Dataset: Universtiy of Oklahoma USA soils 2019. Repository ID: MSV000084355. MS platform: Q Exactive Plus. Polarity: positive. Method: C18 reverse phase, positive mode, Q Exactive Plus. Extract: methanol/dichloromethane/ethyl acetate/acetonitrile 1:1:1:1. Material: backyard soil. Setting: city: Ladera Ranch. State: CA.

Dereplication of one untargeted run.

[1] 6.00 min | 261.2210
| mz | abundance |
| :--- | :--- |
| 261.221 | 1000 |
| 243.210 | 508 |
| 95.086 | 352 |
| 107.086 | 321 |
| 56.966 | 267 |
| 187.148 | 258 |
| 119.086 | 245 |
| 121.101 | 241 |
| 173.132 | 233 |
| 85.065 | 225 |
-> The ion is C18H29O+. Confidence 1.00.
Peak formulas, by exact mass: 261.221 C18H29O+ precursor; 243.210 C18H27+ loss of H2O; 187.148 C14H19+ loss of C4H10O; 173.132 C13H17+ loss of C5H12O; 121.101 C9H13+ loss of C9H16O; 119.086 C9H11+ loss of C9H18O; 107.086 C8H11+ loss of C10H18O; 95.086 C7H11+ loss of C11H18O; 85.065 C5H9O+ loss of C13H20

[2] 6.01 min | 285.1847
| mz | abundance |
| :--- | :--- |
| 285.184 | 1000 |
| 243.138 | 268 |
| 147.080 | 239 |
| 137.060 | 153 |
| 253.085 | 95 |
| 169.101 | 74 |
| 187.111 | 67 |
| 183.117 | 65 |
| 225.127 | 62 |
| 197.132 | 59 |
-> The ion is C19H25O2+. Confidence 0.99.
Peak formulas, by exact mass: 285.184 C19H25O2+ precursor; 243.138 C16H19O2+ loss of C3H6; 225.127 C16H17O+ loss of C3H8O; 197.132 C15H17+ loss of C4H8O2; 187.111 C13H15O+ loss of C6H10O; 183.117 C14H15+ loss of C5H10O2; 169.101 C13H13+ loss of C6H12O2; 147.080 C10H11O+ loss of C9H14O; 137.060 C8H9O2+ loss of C11H16

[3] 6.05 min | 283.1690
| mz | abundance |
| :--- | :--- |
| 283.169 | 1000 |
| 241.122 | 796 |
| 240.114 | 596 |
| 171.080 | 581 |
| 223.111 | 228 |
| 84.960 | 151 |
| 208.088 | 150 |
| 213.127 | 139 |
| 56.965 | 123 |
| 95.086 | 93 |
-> The ion is C19H23O2+. Confidence 1.00.
Peak formulas, by exact mass: 283.169 C19H23O2+ precursor; 241.122 C16H17O2+ loss of C3H6; 240.114 C16H16O2+•; 223.111 C16H15O+ loss of C3H8O; 213.127 C15H17O+ loss of C4H6O; 208.088 C15H12O+•; 171.080 C12H11O+ loss of C7H12O; 95.086 C7H11+ loss of C12H12O2
